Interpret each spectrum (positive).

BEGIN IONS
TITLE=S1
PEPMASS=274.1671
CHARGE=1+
84.079 47 C5H10N+
86.062 136 C4H8NO+
86.097 54 C5H12N+
87.045 108 C4H7O2+
112.077 49 C6H10NO+
114.056 999 C5H8NO2+
115.059 52
121.066 41 C8H9O+
142.050 289 C6H8NO3+
160.062 135 C6H10NO4+
208.169 44
226.182 74
END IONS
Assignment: Composition C13H24NO5+; not identified further. (p = 0.99). tR 167 s.

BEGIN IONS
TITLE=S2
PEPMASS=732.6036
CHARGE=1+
184.076 132 C12H10NO+
266.285 114 C18H36N+
268.272 65
284.297 239 C18H38NO+
285.301 63
302.306 109 C18H40NO2+
534.529 175 C35H68NO2+
535.539 81
552.541 999 C35H70NO3+
553.541 370 C39H69O+
554.544 44
570.548 753 C35H72NO4+
571.556 248
730.730 47
END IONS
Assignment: Ion C41H82NO9+, likely [M+H]+ of C41H81NO9; structure open. Likely class: Sphingolipids. (p = 0.99). tR 586 s.

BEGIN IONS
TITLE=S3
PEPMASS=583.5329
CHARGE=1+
95.087 157 C7H11+
97.064 140 C6H9O+
109.103 134 C8H13+
121.102 170 C9H13+
135.117 201 C10H15+
149.133 239 C11H17+
153.128 231 C10H17O+
167.143 138 C11H19O+
195.175 195 C13H23O+
247.243 663 C18H31+
248.248 202
265.255 999 C18H33O+
283.266 498 C18H35O2+
558.016 190
END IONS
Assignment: Composition C36H71O5+; not identified further. Likely class: Fatty Acyls. (p = 0.93). tR 633 s.

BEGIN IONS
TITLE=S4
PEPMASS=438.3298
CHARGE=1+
110.071 788 C5H8N3+
111.073 67
156.076 999 C6H10N3O2+
157.078 75
374.315 54
420.319 255 C24H42N3O3+
421.325 73
438.329 50
END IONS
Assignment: Ion C24H44N3O4+, likely [M+H]+ of C24H43N3O4; structure open. (p = 1.00). tR 334 s.

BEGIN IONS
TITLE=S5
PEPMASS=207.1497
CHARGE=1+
72.083 168 C4H10N+
91.013 47
91.055 999 C7H7+
105.035 100 C7H5O+
118.066 169 C8H8N+
120.083 122 C8H10N+
122.086 53
132.045 95
136.078 69 C8H10NO+
143.071 78
146.062 56
178.053 123
190.123 261 C12H16NO+
197.014 50
END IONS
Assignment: Ion C12H19N2O+, likely [M+H]+ of C12H18N2O; structure open. Likely class: Benzene and substituted derivatives. (p = 0.96). tR 64 s.
Candidates for C12H18N2O [M+H]+, with the chance of each: N-(4-aminobutyl)-2-phenylacetamide, NCCCCNC(=O)Cc1ccccc1 (in silico): 21%; other: 79%

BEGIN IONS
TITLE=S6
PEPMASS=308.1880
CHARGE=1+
93.071 47 C7H9+
103.056 41 C8H7+
121.066 999 C8H9O+
122.068 84
148.077 129 C9H10NO+
194.083 45 C10H12NO3+
END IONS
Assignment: Ion C17H26NO4+, likely [M+H]+ of C17H25NO4; structure open. Likely class: Carboxylic acids and derivatives. (p = 0.96). tR 214 s.
Candidates for C17H25NO4 [M+H]+, with the chance of each: CCCCCC(=O)CC(NCCc1ccc(O)cc1)C(=O)O (in silico): 17%; other: 83%

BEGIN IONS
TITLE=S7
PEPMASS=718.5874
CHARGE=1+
252.272 93 C17H34N+
262.255 93 C18H32N+
263.259 44
268.266 72 C17H34NO+
270.282 290 C17H36NO+
271.283 43
288.291 78 C17H38NO2+
520.513 203 C34H66NO2+
521.521 90
538.525 999 C34H68NO3+
539.527 346
540.527 57
556.536 623 C34H70NO4+
557.540 205
END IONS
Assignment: Ion C40H80NO9+, likely [M+H]+ of C40H79NO9; structure open. (p = 0.96). tR 568 s.

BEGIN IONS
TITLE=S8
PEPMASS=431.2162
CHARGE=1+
86.098 915 C5H12N+
112.041 312 C5H6NO2+
116.071 999 C5H10NO2+
157.061 252 C6H9N2O3+
175.073 506 C6H11N2O4+
185.056 450 C7H9N2O4+
203.066 467 C7H11N2O5+
229.155 283 C11H21N2O3+
267.168 175
270.145 337 C12H20N3O4+
298.142 200 C13H20N3O5+
309.177 161 C11H25N4O6+
316.142 191 C14H22NO7+
429.225 280
END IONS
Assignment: Ion C18H31N4O8+, likely [M+H]+ of C18H30N4O8; structure open. Likely class: Polypeptides. (p = 0.98). tR 147 s.
Candidates for C18H30N4O8 [M+H]+, with the chance of each: CC(C)CC(NC(=O)C(CO)NC(=O)C(N)CC(=O)O)C(=O)N1CCCC1C(=O)O (in silico): 6%; CCC(C)C(NC(=O)C(CO)NC(=O)C(N)CC(=O)O)C(=O)N1CCCC1C(=O)O (in silico): 4%; other: 90%

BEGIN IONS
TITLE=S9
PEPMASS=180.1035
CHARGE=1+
93.070 102 C7H9+
94.067 142 C6H8N+
106.067 427 C7H8N+
115.056 107 C9H7+
117.071 142 C9H9+
118.067 233 C8H8N+
119.074 217
120.081 642 C8H10N+
121.090 666
134.098 999 C9H12N+
146.060 92 C9H8NO+
147.069 144
162.092 219 C10H12NO+
178.161 146
END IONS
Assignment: Ion C10H14NO2+, likely [M+H]+ of C10H13NO2; structure open. (p = 0.90). tR 220 s.

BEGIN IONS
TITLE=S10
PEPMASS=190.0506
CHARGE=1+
89.037 43 C7H5+
109.065 76
116.050 226 C8H6N+
117.053 40
144.045 165 C9H6NO+
162.055 999 C9H8NO2+
163.057 74
END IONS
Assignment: Kynurenic acid, C10H7NO3, [M+H]+, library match (level 2). SMILES O=C(O)c1cc(=O)c2ccccc2[nH]1. Belongs to Quinolines and derivatives. tR 79 s.

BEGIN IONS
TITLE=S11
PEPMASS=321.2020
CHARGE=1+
84.082 210 C5H10N+
86.097 126 C5H12N+
140.107 183 C8H14NO+
142.123 165 C8H16NO+
159.150 100 C8H19N2O+
164.107 199 C10H14NO+
171.149 61 C9H19N2O+
176.107 215 C11H14NO+
194.118 87 C11H16NO2+
237.160 999 C13H21N2O2+
238.164 114
249.159 109 C14H21N2O2+
267.170 166 C14H23N2O3+
285.181 75 C14H25N2O4+
END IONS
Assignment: Ion C14H29N2O6+, likely [M+H]+ of C14H28N2O6; structure open. (p = 0.95). tR 20 s.
Candidates for C14H28N2O6 [M+H]+, with the chance of each: CCC(=O)NCCCCCNCC(=O)C(O)C(O)C(O)CO (in silico): 20%; other: 80%

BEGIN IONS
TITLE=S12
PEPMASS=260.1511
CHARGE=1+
84.083 43
100.040 999 C4H6NO2+
103.057 57
105.072 40 C8H9+
116.073 74
118.052 218 C4H8NO3+
120.083 156 C8H10N+
123.080 53 C8H11O+
146.046 400 C5H8NO4+
185.080 54 C9H13O4+
214.142 82 C11H20NO3+
END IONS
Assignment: Ion C12H22NO5+, likely [M+H]+ of C12H21NO5; structure open. Likely class: Carboxylic acids and derivatives. (p = 0.91). tR 154 s.
Candidates for C12H21NO5 [M+H]+, with the chance of each: CCCCCC(=O)CC(NC(C)C(=O)O)C(=O)O (in silico): 20%; other: 80%

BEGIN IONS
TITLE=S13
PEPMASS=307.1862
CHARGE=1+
84.081 224 C5H10N+
86.097 120 C5H12N+
126.091 216 C7H12NO+
128.107 290 C7H14NO+
145.133 117 C7H17N2O+
150.091 83 C9H12NO+
164.107 194 C10H14NO+
176.108 159 C11H14NO+
194.117 62 C11H16NO2+
223.144 999 C12H19N2O2+
224.147 118
235.143 75
253.155 120 C13H21N2O3+
271.166 75 C13H23N2O4+
END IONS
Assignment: Ion C13H27N2O6+, likely [M+H]+ of C13H26N2O6; structure open. Likely class: Organooxygen compounds. (p = 0.97). tR 16 s.
Candidates for C13H26N2O6 [M+H]+, with the chance of each: CC(=O)NCCCCCNCC(=O)C(O)C(O)C(O)CO (in silico): 18%; CC(=O)NCCCCCNCC1(O)OC(CO)C(O)C1O (in silico): 3%; other: 79%

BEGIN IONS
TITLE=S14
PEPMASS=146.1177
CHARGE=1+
72.083 113 C4H10N+
84.045 193 C4H6NO+
84.082 75 C5H10N+
86.097 999 C5H12N+
87.044 264 C4H7O2+
87.101 89
128.107 113 C7H14NO+
146.118 81 C7H16NO2+ precursor
END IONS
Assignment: Composition C7H16NO2+; not identified further. (p = 1.00). tR 16 s.

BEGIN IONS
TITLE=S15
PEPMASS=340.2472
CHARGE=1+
85.029 999 C4H5O2+
91.055 96 C7H7+
105.034 828 C7H5O+
107.050 298 C7H7O+
119.086 102 C9H11+
121.101 102 C9H13+
133.065 107 C9H9O+
144.100 156
145.103 113 C11H13+
161.134 165 C12H17+
163.075 705 C10H11O2+
292.227 243 C18H30NO2+
338.271 146
340.247 349 C19H34NO4+ precursor
END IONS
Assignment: Composition C19H34NO4+; not identified further. Likely class: Fatty Acyls. (p = 0.98). tR 306 s.

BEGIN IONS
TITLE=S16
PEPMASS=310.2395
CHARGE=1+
85.030 54 C4H5O2+
123.081 42 C8H11O+
125.096 43 C8H13O+
138.129 313 C9H16N+
150.129 46 C10H16N+
179.109 43 C11H15O2+
264.200 78
264.233 107 C17H30NO+
274.221 43 C18H28NO+
282.247 41
292.230 999 C18H30NO2+
293.234 199
310.240 941 C18H32NO3+ precursor
END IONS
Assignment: Composition C18H32NO3+; not identified further. (p = 0.99). tR 244 s.

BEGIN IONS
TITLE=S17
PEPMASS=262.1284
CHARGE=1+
84.081 276 C5H10N+
86.097 999 C5H12N+
87.032 170
114.093 168 C6H12NO+
130.049 129 C5H8NO3+
130.087 138 C6H12NO2+
132.102 754 C6H14NO2+
142.086 137 C7H12NO2+
145.074 178
182.118 174 C10H16NO2+
198.112 138 C10H16NO3+
200.128 928 C10H18NO3+
216.123 219 C10H18NO4+
228.123 228
END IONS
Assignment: Composition C11H20NO6+; not identified further. Likely class: Carboxylic acids and derivatives. (p = 1.00). tR 21 s.

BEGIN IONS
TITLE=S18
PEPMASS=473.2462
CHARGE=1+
86.099 94 C5H12N+
104.054 167 C4H10NS+
116.072 151 C5H10NO2+
146.064 870 C6H12NOS+
174.060 195 C7H12NO2S+
189.110 85
199.091 57
217.102 798
218.105 110
245.098 999
246.100 131
283.152 60
330.187 72
471.250 53
END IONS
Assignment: Ion C21H37N4O6S+, likely [M+H]+ of C21H36N4O6S; structure open. (p = 0.97). tR 210 s.
Candidates for C21H36N4O6S [M+H]+, with the chance of each: CCC(C)C(NC(=O)C(C)NC(=O)C(CCSC)NC(C)=O)C(=O)N1CCCC1C(=O)O (in silico): 9%; CSCCC(NC(C)=O)C(=O)NC(C)C(=O)NC(CC(C)C)C(=O)N1CCCC1C(=O)O (in silico): 5%; other: 86%

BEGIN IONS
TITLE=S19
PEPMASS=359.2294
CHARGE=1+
86.097 399 C5H12N+
105.033 754 C7H5O+
106.036 47
130.049 55
133.061 266 C4H9N2O3+
141.104 54 C7H13N2O+
163.076 999 C10H11O2+
169.097 55 C8H13N2O2+
199.063 48 C9H11O5+
199.182 157 C11H23N2O+
209.086 47
211.110 54 C10H15N2O3+
217.071 78
227.176 52 C12H23N2O2+
END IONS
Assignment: Ion C16H31N4O5+, likely [M+H]+ of C16H30N4O5; structure open. Likely class: Polypeptides. (p = 0.93). tR 55 s.
Candidates for C16H30N4O5 [M+H]+, with the chance of each: Ile-Leu-Asn, CCC(C)C(N)C(=O)NC(CC(C)C)C(=O)NC(CC(N)=O)C(=O)O: 6%; Leu-Leu-Asn, CC(C)CC(N)C(=O)NC(CC(C)C)C(=O)NC(CC(N)=O)C(=O)O: 6%; other: 88%

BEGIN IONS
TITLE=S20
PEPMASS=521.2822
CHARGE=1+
164.108 266 C10H14NO+
188.071 702 C11H10NO2+
194.119 251 C11H16NO2+
196.133 244
212.129 361 C11H18NO3+
230.138 999 C11H20NO4+
248.149 205 C11H22NO5+
277.191 427
305.187 169
307.203 300 C17H27N2O3+
325.212 235
337.106 350
437.238 295
467.251 319 C22H35N4O7+
END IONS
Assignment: Ion C22H41N4O10+, likely [M+H]+ of C22H40N4O10; structure open. Likely class: Carboxylic acids and derivatives. (p = 0.90). tR 53 s.

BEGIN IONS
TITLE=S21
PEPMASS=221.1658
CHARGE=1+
86.097 563 C5H12N+
91.055 999 C7H7+
92.058 74
136.075 56 C8H10NO+
204.140 126 C13H18NO+
221.166 60 C13H21N2O+ precursor
END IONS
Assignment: Ion C13H21N2O+, likely [M+H]+ of C13H20N2O; structure open. Likely class: Benzene and substituted derivatives. (p = 0.99). tR 103 s.
Candidates for C13H20N2O [M+H]+, with the chance of each: N-(5-aminopentyl)-2-phenylacetamide, NCCCCCNC(=O)Cc1ccccc1 (in silico): 22%; other: 78%

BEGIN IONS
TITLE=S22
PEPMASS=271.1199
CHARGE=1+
139.040 51
151.049 69 C7H7N2O2+
169.066 108 C12H9O+
186.093 114 C12H12NO+
209.072 90 C13H9N2O+
212.071 270 C13H10NO2+
213.074 59
226.099 151 C13H12N3O+
228.114 458 C13H14N3O+
229.119 83
233.133 59
251.137 55
254.093 81 C14H12N3O2+
271.121 999 C14H15N4O2+ precursor
END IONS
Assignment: Ion C14H15N4O2+, likely [M+H]+ of C14H14N4O2; structure open. (p = 0.70). tR 104 s.

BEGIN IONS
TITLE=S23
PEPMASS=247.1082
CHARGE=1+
118.065 74 C8H8N+
129.069 214 C10H9+
130.067 161 C9H8N+
132.081 239 C9H10N+
144.080 164 C10H10N+
146.061 135 C9H8NO+
156.081 999 C11H10N+
157.085 110
158.098 87 C11H12N+
160.077 118 C10H10NO+
170.061 97 C11H8NO+
174.093 112 C11H12NO+
178.086 65 C10H12NO2+
184.076 89 C12H10NO+
END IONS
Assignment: Ion C13H15N2O3+, likely [M+H]+ of C13H14N2O3; structure open. (p = 0.98). tR 85 s.
Candidates for C13H14N2O3 [M+H]+, with the chance of each: O=C(O)C1Cc2c([nH]c3ccccc23)C(CO)N1: 38%; 3-(2-acetyl-1H-indol-3-yl)-2-aminopropanoic acid, CC(=O)c1[nH]c2ccccc2c1CC(N)C(=O)O: 4%; 3-(3-acetylindol-3-yl)-2-aminopropanoic acid, CC(=O)C1(CC(N)C(=O)O)C=Nc2ccccc21: 3%; other: 55%

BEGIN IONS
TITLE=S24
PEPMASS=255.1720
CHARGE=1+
95.061 43 C5H7N2+
107.062 83 C6H7N2+
108.068 219
109.073 68
121.076 78 C7H9N2+
122.085 58
191.156 420 C12H19N2+
192.158 44
209.167 64 C12H21N2O+
219.151 999 C13H19N2O+
220.154 118
237.161 631 C13H21N2O2+
238.164 68
255.173 778 C13H23N2O3+ precursor
END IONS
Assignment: Ion C13H23N2O3+, likely [M+H]+ of C13H22N2O3; structure open. (p = 0.70). tR 149 s.
Candidates for C13H22N2O3 [M+H]+, with the chance of each: O=C(O)CCCCCCCCC(O)c1cnc[nH]1 (in silico): 11%; other: 89%

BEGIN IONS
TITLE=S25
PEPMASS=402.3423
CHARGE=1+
121.067 999 C8H9O+
122.071 87
138.094 147
399.312 54
402.342 110 C26H44NO2+ precursor
END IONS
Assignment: Composition C26H44NO2+; not identified further. Likely class: Phenols. (p = 1.00). tR 495 s.

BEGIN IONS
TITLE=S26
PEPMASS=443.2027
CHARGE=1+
136.076 160 C8H10NO+
150.092 555 C9H12NO+
180.101 170 C10H14NO2+
182.118 182 C10H16NO2+
198.114 269 C10H16NO3+
216.123 999 C10H18NO4+
260.092 137
280.118 435 C14H18NO5+
357.145 139 C19H21N2O5+
359.160 850 C19H23N2O5+
360.164 209
389.172 158 C20H25N2O6+
405.163 175
407.180 351 C20H27N2O7+
END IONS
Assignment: Ion C20H31N2O9+, likely [M+H]+ of C20H30N2O9; structure open. Likely class: Carboxylic acids and derivatives. (p = 0.97). tR 36 s.
Candidates for C20H30N2O9 [M+H]+, with the chance of each: CC(C)C(NCC1(O)OCC(O)C(O)C1O)C(=O)NC(Cc1ccc(O)cc1)C(=O)O: 19%; CC(C)C(NCC(=O)C(O)C(O)C(O)CO)C(=O)NC(Cc1ccc(O)cc1)C(=O)O (in silico): 5%; other: 76%

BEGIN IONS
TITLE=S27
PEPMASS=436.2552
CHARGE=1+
111.081 282 C7H11O+
125.097 512 C8H13O+
157.088 551 C8H13O3+
175.098 438 C8H15O4+
189.113 933 C9H17O4+
213.114 999 C11H17O4+
227.129 928 C12H19O4+
231.123 938 C11H19O5+
245.139 878 C12H21O5+
277.217 312 C18H29O2+
295.228 251 C18H31O3+
383.213 294
401.218 423 C20H33O8+
433.223 292
END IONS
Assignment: Composition C20H38NO9+; not identified further. Likely class: Glycerolipids. (p = 0.99). tR 275 s.

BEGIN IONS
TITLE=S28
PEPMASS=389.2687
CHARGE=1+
133.101 362 C10H13+
145.102 320 C11H13+
157.102 233 C12H13+
168.175 230
199.149 265 C15H19+
214.180 336
227.142 271 C16H19O+
235.148 248
245.155 279 C16H21O2+
317.225 376 C24H29+
335.238 890 C24H31O+
353.247 999 C24H33O2+
354.254 249
371.260 342 C24H35O3+
END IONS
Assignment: Composition C24H37O4+; not identified further. Likely class: Steroids and steroid derivatives. (p = 1.00). tR 294 s.

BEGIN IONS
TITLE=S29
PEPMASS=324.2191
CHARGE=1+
123.044 37 C7H7O2+
138.057 195 C7H8NO2+
142.064 48
194.118 98 C11H16NO2+
195.125 110
278.213 101 C17H28NO2+
305.222 45
306.209 887 C18H28NO3+
307.211 215
308.213 44
324.219 999 C18H30NO4+ precursor
END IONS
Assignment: Ion C18H30NO4+, likely [M+H]+ of C18H29NO4; structure open. (p = 0.97). tR 257 s.

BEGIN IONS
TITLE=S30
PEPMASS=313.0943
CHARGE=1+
105.034 355 C7H5O+
149.061 999 C9H9O2+
150.064 75
151.040 163 C8H7O3+
END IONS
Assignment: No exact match. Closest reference: 2-Acetyl-5-hydroxy-3-methylphenyl beta-D-glucopyranoside, CC(=O)c1c(C)cc(O)cc1OC1OC(CO)C(O)C(O)C1O ([M+H]+ 329.1231), shifted by -16.0313 (-CH4). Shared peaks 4, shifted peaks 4. Likely C14H16O8, observed as [M+H]+. The link is tentative. tR 227 s.

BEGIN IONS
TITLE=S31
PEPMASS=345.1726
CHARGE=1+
105.034 186 C7H5O+
110.071 73
121.066 55 C8H9O+
122.037 59
131.050 80 C9H7O+
133.066 94 C9H9O+
137.061 999 C8H9O2+
138.065 72
151.076 76 C9H11O2+
163.077 398 C10H11O2+
181.051 201 C9H9O4+
245.071 82
263.082 104
319.109 65
END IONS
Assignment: Composition C20H25O5+; not identified further. (p = 1.00). tR 205 s.

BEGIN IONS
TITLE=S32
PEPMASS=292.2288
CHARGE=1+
107.087 56 C8H11+
120.080 63 C8H10N+
125.060 69 C7H9O2+
136.112 109 C9H14N+
148.115 61
163.136 113
176.144 63 C12H18N+
246.224 125 C17H28N+
272.205 92
274.218 576 C18H28NO+
275.220 97
278.213 194 C17H28NO2+
290.214 142
292.229 999 C18H30NO2+ precursor
END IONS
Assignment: Composition C18H30NO2+; not identified further. (p = 0.97). tR 256 s.

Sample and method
Sample origin: Homo sapiens
Mass spectrometer: maXis
Preparation in this study: Samples extracted with ethanol; C18 reversed-phase UPLC on a Bruker maXis Impact QTOF, positive polarity LC-MS/MS.
Run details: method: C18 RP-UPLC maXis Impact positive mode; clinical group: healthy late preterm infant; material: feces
